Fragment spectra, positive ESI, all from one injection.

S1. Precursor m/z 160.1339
<160.1333, 100.00> <precursor>
<101.0598, 6.32> <C5H9O2+ (C3H9N lost)>
<113.0718, 1.26>
<114.0551, 1.19>
<103.0383, 1.08>
<83.0515, 0.90>
<116.0686, 0.76>
<101.0279, 0.71>
<95.9889, 0.55>
<104.0728, 0.55>
<129.1000, 0.55>
<151.1128, 0.55>
What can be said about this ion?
Ion formula C8H18NO2+; adduct and structure open. Retention 18 s.

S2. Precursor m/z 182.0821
<182.0824, 100.00> <precursor>
<136.0762, 99.71> <C8H10NO+ (CH2O2 lost)>
<165.0556, 80.96> <C9H9O3+ (NH3 lost)>
<123.0443, 25.54> <C7H7O2+ (C2H5NO lost)>
<119.0497, 20.63> <C8H7O+ (CH5NO2 lost)>
<147.0457, 13.59> <C9H7O2+ (H2O + NH3 lost)>
<166.0598, 8.83>
<137.0786, 8.81>
<91.0547, 2.69> <C7H7+ (C2H5NO3 lost)>
<124.0483, 2.30>
What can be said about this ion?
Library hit: Tyrosine; C9H11NO3; [M+H]+; NC(Cc1ccc(O)cc1)C(=O)O. A positional isomer or stereoisomer could give the same spectrum. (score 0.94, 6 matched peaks). Retention 20 s.

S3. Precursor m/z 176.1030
<159.0773, 100.00> <C6H11N2O3+ (NH3 lost)>
<176.1021, 74.95> <precursor>
<113.0713, 20.57> <C5H9N2O+ (CH5NO2 lost)>
<130.0509, 10.85>
<160.0805, 8.03>
<130.0878, 7.18>
<84.0438, 4.11>
<116.0715, 3.89> <C5H10NO2+ (CH4N2O lost)>
<133.0980, 3.20> <C5H13N2O2+ (HNCO lost)>
<129.1040, 3.06>
<157.0610, 2.73>
<118.0860, 2.53>
<115.0856, 2.50> <C5H11N2O+ (CH3NO2 lost)>
<114.0558, 2.46> <C5H8NO2+ (CH6N2O lost)>
<129.0661, 2.01>
Identity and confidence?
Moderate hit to Citrulline, N=C(O)NCCCC(N)C(=O)O; C6H13N3O3 as [M+H]+. The formula is firmer than the structure. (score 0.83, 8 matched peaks). Retention 21 s.

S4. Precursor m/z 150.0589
<150.0587, 100.00> <precursor>
<104.0523, 48.97> <C4H10NS+ (CH2O2 lost)>
<133.0321, 44.95> <C5H9O2S+ (NH3 lost)>
<102.0558, 9.04> <C4H8NO2+ (CH4S lost)>
<105.0541, 2.45>
<134.0351, 2.39>
<87.0239, 1.64>
<84.0437, 1.37>
<105.0358, 1.03>
What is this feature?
[M+H]+ of C5H11NO2S: Methionine, CSCCC(N)C(=O)O. Likely class: Carboxylic acids and derivatives. Retention 21 s.
Candidates for C5H11NO2S [M+H]+, with the chance of each: Methionine, CSCCC(N)C(=O)O: 0.91 | something else: 0.09

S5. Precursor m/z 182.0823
<136.0760, 100.00> <C8H10NO+ (CH2O2 lost)>
<182.0826, 98.63> <precursor>
<165.0552, 82.03> <C9H9O3+ (NH3 lost)>
<123.0448, 29.08> <C7H7O2+ (C2H5NO lost)>
<119.0485, 15.09> <C8H7O+ (CH5NO2 lost)>
<147.0443, 12.48> <C9H7O2+ (H2O + NH3 lost)>
<137.0782, 6.15>
<166.0583, 5.82>
<124.0474, 3.03>
Annotation?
Putatively Tyrosine (C9H11NO3, [M+H]+): NC(Cc1ccc(O)cc1)C(=O)O Regioisomers cannot be ruled out by MS2. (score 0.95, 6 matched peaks). Retention 21 s.

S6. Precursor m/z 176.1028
<159.0766, 100.00> <C6H11N2O3+ (NH3 lost)>
<176.1018, 86.72> <precursor>
<130.0490, 13.53>
<84.0426, 8.22>
<160.0779, 7.86>
<113.0712, 7.54> <C5H9N2O+ (CH5NO2 lost)>
<115.0885, 5.67>
<129.1031, 5.13>
<130.0935, 4.78>
<118.0877, 4.73>
<157.0635, 4.60>
<158.0816, 3.70>
<114.0521, 3.53>
<116.0695, 2.90> <C5H10NO2+ (CH4N2O lost)>
<148.0423, 2.46>
<104.0700, 2.32>
<141.0675, 2.28> <C6H9N2O2+ (H2O + NH3 lost)>
<133.0975, 2.19> <C5H13N2O2+ (HNCO lost)>
<131.0519, 2.14>
<131.0301, 2.01>
What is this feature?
[M+H]+ of C6H13N3O3. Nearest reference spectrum Citrulline, N=C(O)NCCCC(N)C(=O)O; the fit is partial, so an isomer is as likely. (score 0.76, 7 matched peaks). Retention 22 s.

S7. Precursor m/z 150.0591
<150.0590, 100.00> <precursor>
<133.0321, 43.92> <C5H9O2S+ (NH3 lost)>
<104.0524, 35.72> <C4H10NS+ (CH2O2 lost)>
<102.0547, 6.27> <C4H8NO2+ (CH4S lost)>
<134.0341, 2.05>
<135.0302, 1.43>
<87.0271, 1.38>
<105.0550, 1.34>
<103.0555, 1.12>
<84.0442, 1.00>
Best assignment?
[M+H]+ of C5H11NO2S: Methionine, CSCCC(N)C(=O)O. Likely class: Carboxylic acids and derivatives. Retention 22 s.
Candidates for C5H11NO2S [M+H]+, with the chance of each: Methionine, CSCCC(N)C(=O)O: 0.91 | something else: 0.09

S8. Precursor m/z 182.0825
<136.0760, 100.00> <C8H10NO+ (CH2O2 lost)>
<182.0825, 88.38> <precursor>
<165.0560, 80.71> <C9H9O3+ (NH3 lost)>
<123.0446, 36.87> <C7H7O2+ (C2H5NO lost)>
<119.0499, 18.74> <C8H7O+ (CH5NO2 lost)>
<147.0443, 12.21> <C9H7O2+ (H2O + NH3 lost)>
<137.0796, 9.38>
<166.0586, 5.48>
<91.0527, 3.73> <C7H7+ (C2H5NO3 lost)>
<121.0647, 3.43> <C8H9O+ (CH3NO2 lost)>
<95.0490, 2.63> <C6H7O+ (C3H5NO2 lost)>
<141.9589, 2.03>
What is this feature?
[M+H]+ of Tyrosine (C9H11NO3); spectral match. NC(Cc1ccc(O)cc1)C(=O)O. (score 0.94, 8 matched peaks). Retention 22 s.

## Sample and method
Organism or sample type: Mus musculus
Instrument: maXis
Study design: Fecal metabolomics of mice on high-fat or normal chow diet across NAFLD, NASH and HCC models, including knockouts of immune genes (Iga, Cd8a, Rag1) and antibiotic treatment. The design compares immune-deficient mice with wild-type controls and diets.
Sample metadata: method: reverse phase C18, ESI positive, maXis Impact HD; strain: C57Bl/6; time: 6 months; treatment: high-fat diet; material: feces; genotype: Cd8a knockout; antibiotics: none; health: NASH, obesity, CD8KO; extract: ethanol-water (9:1)
Study: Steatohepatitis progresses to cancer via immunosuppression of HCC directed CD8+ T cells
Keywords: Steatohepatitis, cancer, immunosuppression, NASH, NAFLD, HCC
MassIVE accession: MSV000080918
